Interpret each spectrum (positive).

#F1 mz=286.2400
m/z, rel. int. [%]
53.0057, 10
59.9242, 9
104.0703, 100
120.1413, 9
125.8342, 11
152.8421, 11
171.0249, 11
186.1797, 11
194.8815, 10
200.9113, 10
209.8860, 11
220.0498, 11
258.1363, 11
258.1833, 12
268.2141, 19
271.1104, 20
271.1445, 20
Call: No annotation. Observed at 1173 s.

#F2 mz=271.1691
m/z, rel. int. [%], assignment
109.0645, 3, 
121.0647, 2, 
121.1009, 4, C9H13+ loss of C9H10O2
145.1012, 3, 
147.1170, 2, 
149.0596, 74, C9H9O2+ loss of C9H14
149.0957, 7, C10H13O+ loss of C8H10O
159.1168, 5, C12H15+ loss of C6H8O2
161.1326, 2, 
171.1167, 3, C13H15+ loss of C5H8O2
173.0960, 5, C12H13O+ loss of C6H10O
173.1323, 3, 
174.1404, 2, 
177.0908, 3, 
185.1322, 2, 
187.1117, 4, C13H15O+ loss of C5H8O
189.1273, 5, C13H17O+ loss of C5H6O
191.1060, 3, 
211.1119, 3, 
211.1480, 2, 
213.1270, 5, C15H17O+ loss of C3H6O
215.1064, 6, C14H15O2+ loss of C4H8
215.1433, 2, 
228.1502, 3, 
229.1239, 2, 
229.1584, 9, C16H21O+ loss of C2H2O
253.1589, 3, 
271.1692, 100, C18H23O2+ (precursor)
Call: Composition C18H23O2+; not identified further. Estimated probability 0.98. Observed at 1174 s.

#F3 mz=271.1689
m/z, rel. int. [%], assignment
109.0647, 4, C7H9O+ loss of C11H14O
119.0855, 2, 
121.1011, 4, C9H13+ loss of C9H10O2
135.0804, 2, 
147.1169, 2, 
149.0598, 78, C9H9O2+ loss of C9H14
149.0958, 7, C10H13O+ loss of C8H10O
150.0631, 3, 
159.1170, 5, C12H15+ loss of C6H8O2
171.1169, 3, C13H15+ loss of C5H8O2
173.0962, 5, C12H13O+ loss of C6H10O
173.1325, 3, 
174.1404, 2, 
177.0913, 3, 
185.1326, 2, 
187.1118, 4, C13H15O+ loss of C5H8O
189.1274, 5, C13H17O+ loss of C5H6O
191.1067, 2, 
211.1121, 2, 
211.1482, 2, 
213.1276, 5, C15H17O+ loss of C3H6O
215.1066, 7, C14H15O2+ loss of C4H8
227.1427, 2, 
228.1510, 3, 
229.1237, 2, 
229.1586, 9, C16H21O+ loss of C2H2O
253.1585, 2, 
271.1694, 100, C18H23O2+ (precursor)
Call: Composition C18H23O2+; not identified further. Estimated probability 0.98. Observed at 1175 s.

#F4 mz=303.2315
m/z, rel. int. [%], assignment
81.0696, 16, C6H9+
95.0850, 24, C7H11+
107.0852, 16, C8H11+ loss of C12H20O2
109.1009, 24, C8H13+ loss of C12H18O2
119.0854, 20, C9H11+ loss of C11H20O2
121.1008, 16, C9H13+ loss of C11H18O2
123.1167, 17, C9H15+ loss of C11H16O2
133.1008, 17, C10H13+ loss of C10H18O2
145.1006, 14, C11H13+ loss of C9H18O2
147.1166, 20, C11H15+ loss of C9H16O2
159.1163, 23, C12H15+ loss of C8H16O2
161.0957, 23, C11H13O+ loss of C9H18O
161.1315, 18, C12H17+ loss of C8H14O2
173.1322, 25, C13H17+ loss of C7H14O2
187.1484, 18, C14H19+ loss of C6H12O2
201.1272, 17, C14H17O+ loss of C6H14O
201.1633, 16, C15H21+ loss of C5H10O2
215.1441, 25, 
217.1576, 14, C15H21O+ loss of C5H10O
229.1585, 29, C16H21O+ loss of C4H10O
243.1376, 14, 
243.1739, 16, C17H23O+ loss of C3H8O
243.2090, 28, 
257.2268, 43, C19H29+ loss of CH2O2
271.2061, 24, 
275.1421, 14, 
285.2210, 30, C20H29O+ loss of H2O
303.2307, 100, C20H31O2+ (precursor)
Call: Composition C20H31O2+; not identified further. Estimated probability 1.00. Observed at 1176 s.
Chance of each structure for C20H30O2 [M+H]+: C=CC1(C)C=C2CCC3C(C)(C(=O)O)CCCC3(C)C2CC1 13% | not listed 87%

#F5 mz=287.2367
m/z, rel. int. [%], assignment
95.0853, 5, C7H11+ loss of C13H20O
107.0853, 4, C8H11+ loss of C12H20O
109.1011, 7, C8H13+ loss of C12H18O
119.0855, 5, C9H11+ loss of C11H20O
121.1008, 5, C9H13+ loss of C11H18O
133.1010, 5, C10H13+ loss of C10H18O
135.0806, 9, C9H11O+ loss of C11H20
147.1163, 5, C11H15+ loss of C9H16O
157.1015, 4, C12H13+ loss of C8H18O
159.1169, 5, C12H15+ loss of C8H16O
171.1168, 5, C13H15+ loss of C7H16O
175.1116, 5, C12H15O+ loss of C8H16
175.1481, 4, C13H19+ loss of C7H12O
185.0960, 4, 
185.1324, 4, C14H17+ loss of C6H14O
199.1128, 5, 
199.1486, 5, C15H19+ loss of C5H12O
203.1431, 6, C14H19O+ loss of C6H12
205.1589, 4, C14H21O+ loss of C6H10
213.1641, 6, C16H21+ loss of C4H10O
217.1584, 6, C15H21O+ loss of C5H10
227.1433, 10, 
229.1956, 4, C17H25+ loss of C3H6O
231.1736, 7, C16H23O+ loss of C4H8
243.2105, 7, C18H27+ loss of C2H4O
255.1369, 6, 
269.2267, 18, C20H29+ loss of H2O
287.2368, 100, C20H31O+ (precursor)
Call: Composition C20H31O+; not identified further. Estimated probability 1.00. Observed at 1177 s.

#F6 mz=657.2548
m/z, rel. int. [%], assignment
297.1235, 12, C17H17N2O3+
425.1960, 14, 
439.2124, 40, C27H27N4O2+
440.2191, 35, 
468.2532, 10, C31H34NO3+ loss of C4H3N3O6
469.1870, 18, C27H25N4O4+ loss of C8H12O5
470.1927, 14, 
483.2021, 68, C28H27N4O4+ loss of C7H10O5
484.2079, 28, 
510.1787, 16, C33H24N3O3+ loss of C2H13NO6
519.2048, 9, 
521.2178, 69, C31H29N4O4+ loss of C4H8O5
522.2221, 29, 
525.2495, 55, C31H33N4O4+ loss of C4H4O5
526.2557, 46, C31H34N4O4+•
527.2590, 10, 
541.2076, 11, C30H29N4O6+ loss of C5H8O3
553.2446, 64, 
554.2481, 25, 
555.2211, 14, C31H31N4O6+ loss of C4H6O3
569.2384, 19, C32H33N4O6+ loss of C3H4O3
570.2466, 100, C34H36NO7+ loss of CHN3O2
571.2497, 31, 
579.2231, 31, C33H31N4O6+ loss of C2H6O3
580.2272, 16, C30H34N3O9+ loss of C5H3N
597.2332, 16, C33H33N4O7+ loss of C2H4O2
611.2500, 11, C34H35N4O7+ loss of CH2O2
639.2460, 8, 
Call: C35H37N4O9+; most likely C35H36N4O9 as [M+H]+. No structure assigned. Estimated probability 0.96. Observed at 1178 s.

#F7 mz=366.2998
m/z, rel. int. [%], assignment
57.0697, 3, 
109.1010, 3, 
130.1589, 100, C8H20N+
131.1623, 3, 
139.0750, 3, 
149.1323, 5, C11H17+
151.1481, 4, C11H19+
156.1382, 18, C9H18NO+
167.1428, 2, 
177.1275, 3, 
191.1431, 2, 
195.1378, 21, C12H19O2+ loss of C10H21NO
264.2318, 2, 
292.2270, 28, C18H30NO2+ loss of C4H10O
293.2306, 2, 
310.2373, 4, C18H32NO3+ loss of C4H8
320.2946, 43, C21H38NO+ loss of CH2O2
321.2981, 4, 
348.2896, 43, C22H38NO2+ loss of H2O
349.2935, 4, 
366.3001, 53, C22H40NO3+ (precursor)
Call: C22H40NO3+; most likely C22H39NO3 as [M+H]+. No structure assigned. Estimated probability 0.91. Observed at 1184 s.

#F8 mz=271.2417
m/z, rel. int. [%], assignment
81.0696, 5, C6H9+ loss of C14H22
95.0852, 7, C7H11+ loss of C13H20
105.0695, 3, C8H9+ loss of C12H22
107.0852, 5, C8H11+ loss of C12H20
109.1009, 8, C8H13+ loss of C12H18
119.0853, 5, C9H11+ loss of C11H20
121.1010, 6, C9H13+ loss of C11H18
123.1166, 5, C9H15+ loss of C11H16
133.1010, 7, C10H13+ loss of C10H18
135.1167, 6, C10H15+ loss of C10H16
137.1323, 3, C10H17+ loss of C10H14
145.1009, 5, C11H13+ loss of C9H18
147.1166, 8, C11H15+ loss of C9H16
149.1323, 6, C11H17+ loss of C9H14
159.1166, 6, C12H15+ loss of C8H16
161.1323, 7, C12H17+ loss of C8H14
163.1479, 6, C12H19+ loss of C8H12
173.1322, 8, C13H17+ loss of C7H14
175.1479, 6, C13H19+ loss of C7H12
177.1634, 5, C13H21+ loss of C7H10
187.1478, 12, C14H19+ loss of C6H12
189.1637, 5, C14H21+ loss of C6H10
201.1636, 11, C15H21+ loss of C5H10
203.1789, 3, C15H23+ loss of C5H8
215.1424, 3, 
215.1791, 13, C16H23+ loss of C4H8
229.1945, 4, C17H25+ loss of C3H6
271.2417, 100, C20H31+ (precursor)
Call: Composition C20H31+; not identified further. Estimated probability 1.00. Observed at 1186 s.

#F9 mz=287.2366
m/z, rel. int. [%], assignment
81.0696, 12, C6H9+
93.0697, 7, C7H9+ loss of C13H22O
95.0851, 9, C7H11+ loss of C13H20O
107.0852, 9, C8H11+ loss of C12H20O
109.1011, 7, C8H13+ loss of C12H18O
121.1007, 10, C9H13+ loss of C11H18O
123.1165, 10, C9H15+ loss of C11H16O
133.1008, 7, C10H13+ loss of C10H18O
135.1168, 7, C10H15+ loss of C10H16O
145.1008, 7, C11H13+ loss of C9H18O
147.1160, 7, C11H15+ loss of C9H16O
149.1323, 11, C11H17+ loss of C9H14O
151.1112, 12, C10H15O+ loss of C10H16
157.1009, 7, C12H13+ loss of C8H18O
159.1171, 10, C12H15+ loss of C8H16O
163.1115, 13, C11H15O+ loss of C9H16
175.1485, 7, C13H19+ loss of C7H12O
177.0662, 6, 
177.1642, 8, C13H21+ loss of C7H10O
187.1479, 7, C14H19+ loss of C6H12O
205.1581, 7, C14H21O+ loss of C6H10
213.1633, 11, C16H21+ loss of C4H10O
255.1144, 8, 
257.1322, 7, 
259.1120, 10, 
269.2263, 26, C20H29+ loss of H2O
272.1182, 9, 
287.2354, 100, C20H31O+ (precursor)
Call: Composition C20H31O+; not identified further. Estimated probability 1.00. Observed at 1194 s.

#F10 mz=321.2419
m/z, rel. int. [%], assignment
83.0852, 18, C6H11+
95.0850, 3, C7H11+
105.0696, 3, C8H9+
107.0850, 2, C8H11+
109.1008, 4, C8H13+
119.0853, 5, C9H11+
121.1010, 3, C9H13+
123.1161, 3, C9H15+ loss of C11H18O3
135.1166, 3, C10H15+ loss of C10H18O3
147.1161, 3, C11H15+ loss of C9H18O3
149.0951, 2, C10H13O+ loss of C10H20O2
159.1162, 3, C12H15+ loss of C8H18O3
161.1318, 3, C12H17+ loss of C8H16O3
173.1326, 3, C13H17+ loss of C7H16O3
175.1481, 6, C13H19+ loss of C7H14O3
191.1422, 2, C13H19O+ loss of C7H14O2
201.1638, 5, C15H21+ loss of C5H12O3
219.1370, 6, C14H19O2+ loss of C6H14O
233.1532, 3, C15H21O2+ loss of C5H12O
243.2099, 2, C18H27+ loss of C2H6O3
251.1634, 5, C15H23O3+ loss of C5H10
265.1216, 3, 
265.1779, 3, 
271.2067, 3, 
278.1273, 2, 
289.2170, 3, 
303.2320, 7, C20H31O2+ loss of H2O
321.2431, 100, C20H33O3+ (precursor)
Call: Composition C20H33O3+; not identified further. Estimated probability 1.00. Observed at 1196 s.

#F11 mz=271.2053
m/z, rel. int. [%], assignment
95.0852, 2, C7H11+ loss of C12H16O
109.1009, 5, C8H13+ loss of C11H14O
119.0854, 2, 
121.1012, 2, 
133.1008, 2, 
145.1011, 2, C11H13+ loss of C8H14O
147.1166, 2, C11H15+ loss of C8H12O
149.0594, 3, 
149.1328, 2, 
159.0804, 2, 
159.1168, 3, C12H15+ loss of C7H12O
161.1322, 2, C12H17+ loss of C7H10O
163.1482, 2, 
169.1006, 2, 
173.1321, 2, C13H17+ loss of C6H10O
175.1479, 2, C13H19+ loss of C6H8O
187.1116, 47, C13H15O+ loss of C6H12
187.1460, 2, 
201.1270, 3, C14H17O+ loss of C5H10
201.1637, 4, C15H21+ loss of C4H6O
215.1429, 11, C15H19O+ loss of C4H8
215.1794, 3, C16H23+ loss of C3H4O
229.1584, 6, C16H21O+ loss of C3H6
229.1934, 2, 
243.1736, 3, C17H23O+ loss of C2H4
243.2094, 2, 
253.1953, 2, 
271.2061, 100, C19H27O+ (precursor)
Call: Composition C19H27O+; not identified further. Estimated probability 1.00. Observed at 1201 s.

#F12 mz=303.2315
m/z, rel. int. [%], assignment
79.0537, 6, C6H7+
81.0696, 100, C6H9+
93.0698, 5, C7H9+
95.0853, 6, C7H11+
109.0646, 33, C7H9O+ loss of C13H22O
109.1005, 6, C8H13+ loss of C12H18O2
119.0850, 5, C9H11+ loss of C11H20O2
121.1009, 6, C9H13+ loss of C11H18O2
123.1167, 6, C9H15+ loss of C11H16O2
133.1010, 5, C10H13+ loss of C10H18O2
135.1167, 11, C10H15+ loss of C10H16O2
137.1322, 4, C10H17+ loss of C10H14O2
147.1159, 5, C11H15+ loss of C9H16O2
151.1118, 7, C10H15O+ loss of C10H16O
161.1319, 5, C12H17+ loss of C8H14O2
173.1317, 4, C13H17+ loss of C7H14O2
175.1479, 6, C13H19+ loss of C7H12O2
201.1635, 7, C15H21+ loss of C5H10O2
222.1615, 21, C14H22O2+•
257.2262, 9, C19H29+ loss of CH2O2
271.1117, 31, 
271.2417, 9, 
272.1194, 33, 
273.0924, 4, 
273.1279, 6, 
285.2198, 6, C20H29O+ loss of H2O
288.1138, 6, 
303.2325, 18, C20H31O2+ (precursor)
Call: Composition C20H31O2+; not identified further. Estimated probability 0.99. Observed at 1204 s.

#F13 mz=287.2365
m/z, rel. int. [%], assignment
81.0697, 9, C6H9+
95.0853, 12, C7H11+ loss of C13H20O
107.0856, 11, C8H11+ loss of C12H20O
109.1010, 8, C8H13+ loss of C12H18O
119.0852, 7, C9H11+ loss of C11H20O
121.1015, 10, C9H13+ loss of C11H18O
123.1166, 31, C9H15+ loss of C11H16O
133.1015, 9, C10H13+ loss of C10H18O
135.1169, 7, C10H15+ loss of C10H16O
145.1012, 9, C11H13+ loss of C9H18O
147.1169, 8, C11H15+ loss of C9H16O
149.0958, 6, C10H13O+ loss of C10H18
149.1321, 6, C11H17+ loss of C9H14O
159.1170, 10, C12H15+ loss of C8H16O
161.1321, 9, C12H17+ loss of C8H14O
171.1168, 6, C13H15+ loss of C7H16O
177.0679, 9, 
185.1324, 9, C14H17+ loss of C6H14O
199.1470, 8, C15H19+ loss of C5H12O
203.1428, 6, C14H19O+ loss of C6H12
213.1638, 14, C16H21+ loss of C4H10O
215.1255, 9, 
227.1790, 8, C17H23+ loss of C3H8O
231.1745, 7, C16H23O+ loss of C4H8
255.1380, 7, 
269.2257, 25, C20H29+ loss of H2O
272.1188, 7, 
287.2367, 100, C20H31O+ (precursor)
Call: Composition C20H31O+; not identified further. Estimated probability 1.00. Observed at 1223 s.

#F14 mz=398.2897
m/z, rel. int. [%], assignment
57.0699, 4, 
59.0490, 5, C3H7O+
71.0853, 19, C5H11+
85.1008, 14, C6H13+
87.0438, 2, 
105.0695, 2, 
117.0544, 100, C5H9O3+
121.0648, 9, C8H9O+
121.1010, 2, 
123.0806, 2, 
133.0649, 10, C9H9O+
135.0802, 6, C9H11O+
149.0596, 3, 
149.0959, 16, C10H13O+
165.0909, 2, 
177.0910, 6, C11H13O2+
247.2046, 6, C17H27O+ loss of C5H13NO4
255.1225, 2, 
384.0001, 3, 
Call: Composition C22H40NO5+; not identified further. Estimated probability 1.00. Observed at 1228 s.

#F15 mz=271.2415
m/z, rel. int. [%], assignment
81.0696, 3, C6H9+ loss of C14H22
95.0853, 6, C7H11+ loss of C13H20
107.0854, 3, C8H11+ loss of C12H20
109.1010, 9, C8H13+ loss of C12H18
119.0853, 5, C9H11+ loss of C11H20
121.1011, 6, C9H13+ loss of C11H18
123.1166, 5, C9H15+ loss of C11H16
133.1014, 4, C10H13+ loss of C10H18
135.1168, 6, C10H15+ loss of C10H16
145.1011, 3, C11H13+ loss of C9H18
147.1168, 7, C11H15+ loss of C9H16
149.1324, 9, C11H17+ loss of C9H14
159.1168, 5, C12H15+ loss of C8H16
161.1323, 9, C12H17+ loss of C8H14
163.1481, 7, C12H19+ loss of C8H12
173.1326, 4, C13H17+ loss of C7H14
175.1479, 8, C13H19+ loss of C7H12
187.1481, 8, C14H19+ loss of C6H12
189.1639, 5, C14H21+ loss of C6H10
201.1637, 20, C15H21+ loss of C5H10
215.1794, 14, C16H23+ loss of C4H8
228.1517, 3, 
228.1870, 3, C17H24+•
229.1584, 2, 
229.1947, 4, C17H25+ loss of C3H6
243.2108, 3, C18H27+ loss of C2H4
253.1947, 3, 
271.2420, 100, C20H31+ (precursor)
Call: Composition C20H31+; not identified further. Estimated probability 1.00. Observed at 1230 s.

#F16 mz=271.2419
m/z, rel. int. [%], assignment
81.0695, 6, C6H9+ loss of C14H22
95.0852, 7, C7H11+ loss of C13H20
107.0854, 5, C8H11+ loss of C12H20
109.1008, 9, C8H13+ loss of C12H18
111.0803, 5, 
119.0853, 7, C9H11+ loss of C11H20
121.1009, 6, C9H13+ loss of C11H18
123.1165, 6, C9H15+ loss of C11H16
133.1010, 5, C10H13+ loss of C10H18
135.1167, 6, C10H15+ loss of C10H16
145.1010, 5, C11H13+ loss of C9H18
147.1167, 8, C11H15+ loss of C9H16
149.1322, 9, C11H17+ loss of C9H14
159.1163, 7, C12H15+ loss of C8H16
161.1322, 12, C12H17+ loss of C8H14
163.1481, 8, C12H19+ loss of C8H12
173.1322, 6, C13H17+ loss of C7H14
175.1479, 7, C13H19+ loss of C7H12
187.1477, 10, C14H19+ loss of C6H12
189.1630, 5, C14H21+ loss of C6H10
197.1323, 4, 
201.1636, 17, C15H21+ loss of C5H10
211.1474, 5, 
215.1792, 15, C16H23+ loss of C4H8
228.1503, 11, 
229.1946, 4, C17H25+ loss of C3H6
253.1956, 5, 
271.2415, 100, C20H31+ (precursor)
Call: Composition C20H31+; not identified further. Estimated probability 1.00. Observed at 1232 s.

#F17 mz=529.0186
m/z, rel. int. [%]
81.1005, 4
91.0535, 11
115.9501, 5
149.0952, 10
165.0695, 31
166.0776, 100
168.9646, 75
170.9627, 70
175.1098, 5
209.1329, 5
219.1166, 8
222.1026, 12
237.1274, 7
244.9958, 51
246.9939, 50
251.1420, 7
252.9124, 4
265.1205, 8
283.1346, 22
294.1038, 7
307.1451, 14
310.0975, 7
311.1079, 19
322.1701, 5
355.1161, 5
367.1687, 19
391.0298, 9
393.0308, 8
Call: Not annotated. Observed at 1233 s.

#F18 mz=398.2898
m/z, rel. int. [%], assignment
57.0698, 4, 
59.0491, 5, C3H7O+
71.0853, 16, C5H11+
85.1007, 10, C6H13+
87.0441, 2, 
117.0544, 100, C5H9O3+
121.0646, 12, C8H9O+
133.0645, 10, C9H9O+
135.0803, 7, C9H11O+
149.0593, 4, C9H9O2+
149.0961, 19, C10H13O+
160.1112, 3, 
165.0906, 3, 
177.0909, 9, C11H13O2+
241.0428, 2, 
380.2605, 2, 
383.9989, 6, 
385.0037, 2, 
390.3312, 2, 
Call: C22H40NO5+; most likely C22H36O5 as [M+NH4]+. No structure assigned. Estimated probability 0.96. Observed at 1237 s.

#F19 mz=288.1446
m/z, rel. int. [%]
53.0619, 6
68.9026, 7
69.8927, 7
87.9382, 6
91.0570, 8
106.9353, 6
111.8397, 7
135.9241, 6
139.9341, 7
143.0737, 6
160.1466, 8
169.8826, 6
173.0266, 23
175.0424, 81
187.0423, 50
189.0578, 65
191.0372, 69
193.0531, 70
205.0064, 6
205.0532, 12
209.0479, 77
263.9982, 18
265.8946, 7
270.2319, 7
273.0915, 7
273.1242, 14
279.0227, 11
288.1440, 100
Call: Unknown. Observed at 1239 s.

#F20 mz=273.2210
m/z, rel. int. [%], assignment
95.0850, 4, C7H11+ loss of C12H18O
109.1009, 6, C8H13+ loss of C11H16O
121.1008, 4, C9H13+ loss of C10H16O
123.1165, 3, C9H15+ loss of C10H14O
133.1003, 3, C10H13+ loss of C9H16O
135.1160, 3, C10H15+ loss of C9H14O
147.1167, 13, C11H15+ loss of C8H14O
149.1319, 7, C11H17+ loss of C8H12O
159.1162, 3, C12H15+ loss of C7H14O
161.1321, 5, C12H17+ loss of C7H12O
163.1116, 5, C11H15O+ loss of C8H14
163.1483, 7, C12H19+ loss of C7H10O
171.1161, 3, C13H15+ loss of C6H14O
175.1474, 3, C13H19+ loss of C6H10O
185.1319, 4, C14H17+ loss of C5H12O
189.1637, 4, C14H21+ loss of C5H8O
191.1784, 3, C14H23+ loss of C5H6O
199.1474, 7, C15H19+ loss of C4H10O
203.1791, 4, C15H23+ loss of C4H6O
205.1580, 3, C14H21O+ loss of C5H8
217.1590, 6, C15H21O+ loss of C4H8
217.1941, 3, C16H25+ loss of C3H4O
245.1311, 3, 
245.2243, 5, 
255.2105, 9, C19H27+ loss of H2O
258.1023, 3, 
258.1975, 57, C18H26O+•
273.2210, 100, C19H29O+ (precursor)
Call: Composition C19H29O+; not identified further. Estimated probability 1.00. Observed at 1241 s.

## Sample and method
Source given for the study: environmental samples
MS platform: Q Exactive
Preparation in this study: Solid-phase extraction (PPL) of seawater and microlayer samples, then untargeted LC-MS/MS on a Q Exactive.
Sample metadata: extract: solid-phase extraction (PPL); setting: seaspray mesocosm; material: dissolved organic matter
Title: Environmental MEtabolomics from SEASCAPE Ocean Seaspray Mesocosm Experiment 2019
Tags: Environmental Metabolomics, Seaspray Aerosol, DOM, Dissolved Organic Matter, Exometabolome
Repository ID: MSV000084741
